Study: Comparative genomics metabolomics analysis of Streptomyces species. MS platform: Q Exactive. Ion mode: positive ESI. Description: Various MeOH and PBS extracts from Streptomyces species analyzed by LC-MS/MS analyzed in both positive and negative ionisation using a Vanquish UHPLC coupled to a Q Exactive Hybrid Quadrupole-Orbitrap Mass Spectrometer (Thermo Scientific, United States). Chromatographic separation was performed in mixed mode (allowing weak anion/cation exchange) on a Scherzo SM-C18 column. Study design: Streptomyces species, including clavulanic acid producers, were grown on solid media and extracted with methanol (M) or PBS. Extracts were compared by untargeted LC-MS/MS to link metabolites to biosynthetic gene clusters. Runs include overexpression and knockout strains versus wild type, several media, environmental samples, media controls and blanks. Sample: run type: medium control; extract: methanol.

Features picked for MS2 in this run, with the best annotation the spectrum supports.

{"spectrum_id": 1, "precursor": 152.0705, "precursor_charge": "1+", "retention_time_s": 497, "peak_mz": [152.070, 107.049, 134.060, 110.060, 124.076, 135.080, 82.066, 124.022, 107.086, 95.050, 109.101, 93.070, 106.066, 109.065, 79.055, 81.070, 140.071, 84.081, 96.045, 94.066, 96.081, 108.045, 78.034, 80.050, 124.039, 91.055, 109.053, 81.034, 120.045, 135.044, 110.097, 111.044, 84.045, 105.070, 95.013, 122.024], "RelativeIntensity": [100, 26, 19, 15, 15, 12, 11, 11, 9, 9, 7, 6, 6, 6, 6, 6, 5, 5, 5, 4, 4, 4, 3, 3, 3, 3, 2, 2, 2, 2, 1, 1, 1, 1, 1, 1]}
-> The ion is C8H10NO2+.
Fragment ions: 78.034 C5H4N+; 79.055 C6H7+; 80.050 C5H6N+; 81.034 C5H5O+; 81.070 C6H9+; 82.066 C5H8N+; 84.045 C4H6NO+; 91.055 C7H7+; 93.070 C7H9+; 94.066 C6H8N+; 95.013 C5H3O2+; 95.050 C6H7O+; 96.045 C5H6NO+; 96.081 C6H10N+; 106.066 C7H8N+; 107.049 C7H7O+; 108.045 C6H6NO+; 109.065 C7H9O+; 110.060 C6H8NO+; 111.044 C6H7O2+; 120.045 C7H6NO+; 122.024 C6H4NO2+; 124.039 C6H6NO2+; 124.076 C7H10NO+; 134.060 C8H8NO+; 135.044 C8H7O2+; 152.070 precursor

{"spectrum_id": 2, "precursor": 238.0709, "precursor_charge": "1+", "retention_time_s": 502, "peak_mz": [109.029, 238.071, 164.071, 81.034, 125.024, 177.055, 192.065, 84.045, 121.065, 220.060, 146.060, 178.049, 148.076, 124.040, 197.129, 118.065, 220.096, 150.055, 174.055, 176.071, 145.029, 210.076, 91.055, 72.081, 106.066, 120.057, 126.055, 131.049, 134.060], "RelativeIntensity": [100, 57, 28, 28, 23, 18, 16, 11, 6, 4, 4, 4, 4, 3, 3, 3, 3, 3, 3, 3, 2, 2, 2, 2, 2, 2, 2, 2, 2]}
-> Ion C11H12NO5+, likely [M+H]+ of C11H11NO5; structure open.
Structure candidates for C11H11NO5 [M+H]+, most likely first: (5-formylfuran-2-yl)methyl 5-oxopyrrolidine-2-carboxylate, O=Cc1ccc(COC(=O)C2CCC(=O)N2)o1 (0.19); O=C(CN1C(=O)CCC1C(=O)O)c1ccco1 (0.04); something else (0.77)
Fragment ions: 81.034 C5H5O+; 84.045 C4H6NO+; 109.029 C6H5O2+; 121.065 C8H9O+; 125.024 C6H5O3+; 146.060 C9H8NO+; 164.071 C9H10NO2+; 177.055 C10H9O3+; 192.065 C10H10NO3+; 220.060 C11H10NO4+; 238.071 precursor

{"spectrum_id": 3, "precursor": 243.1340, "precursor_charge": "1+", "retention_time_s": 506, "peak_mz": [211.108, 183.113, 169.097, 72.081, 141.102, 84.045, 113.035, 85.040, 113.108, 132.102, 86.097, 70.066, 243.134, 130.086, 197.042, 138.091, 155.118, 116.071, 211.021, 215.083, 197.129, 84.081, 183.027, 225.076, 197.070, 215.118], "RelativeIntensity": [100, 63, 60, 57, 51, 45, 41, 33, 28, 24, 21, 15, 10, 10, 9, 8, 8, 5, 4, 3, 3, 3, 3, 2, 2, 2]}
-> Ion C11H19N2O4+, likely [M+H]+ of C11H18N2O4; structure open. Class: Carboxylic acids and derivatives.
Fragment ions: 70.066 C4H8N+; 72.081 C4H10N+; 84.045 C4H6NO+; 85.040 C3H5N2O+; 86.097 C5H12N+; 113.035 C4H5N2O2+; 113.108 C6H13N2+; 116.071 C5H10NO2+; 130.086 C6H12NO2+; 132.102 C6H14NO2+; 138.091 C8H12NO+; 141.102 C7H13N2O+; 155.118 C8H15N2O+; 169.097 C8H13N2O2+; 183.113 C9H15N2O2+; 211.108 C10H15N2O3+; 243.134 precursor

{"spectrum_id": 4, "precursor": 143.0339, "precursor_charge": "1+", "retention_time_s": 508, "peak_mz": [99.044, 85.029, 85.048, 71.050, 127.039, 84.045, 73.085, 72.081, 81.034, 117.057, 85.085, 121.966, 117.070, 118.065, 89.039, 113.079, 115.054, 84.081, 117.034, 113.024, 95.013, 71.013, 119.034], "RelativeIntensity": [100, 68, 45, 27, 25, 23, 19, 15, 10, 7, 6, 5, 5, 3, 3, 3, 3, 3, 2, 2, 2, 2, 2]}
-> The ion is C6H7O4+. May be an in-source fragment.
Fragment ions: 71.050 C4H7O+; 81.034 C5H5O+; 85.029 C4H5O2+; 99.044 C5H7O2+

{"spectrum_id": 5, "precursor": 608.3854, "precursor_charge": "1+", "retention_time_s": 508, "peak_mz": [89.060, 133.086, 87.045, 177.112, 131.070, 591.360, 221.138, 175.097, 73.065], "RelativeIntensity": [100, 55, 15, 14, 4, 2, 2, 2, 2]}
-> C26H54O14, [M+NH4]+: HO-PEG13-OH or an isomer (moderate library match). OCCOCCOCCOCCOCCOCCOCCOCCOCCOCCOCCOCCOCCO.
Fragment ions: 73.065 C4H9O+; 87.045 C4H7O2+; 89.060 C4H9O2+; 133.086 C6H13O3+; 177.112 C8H17O4+; 221.138 C10H21O5+
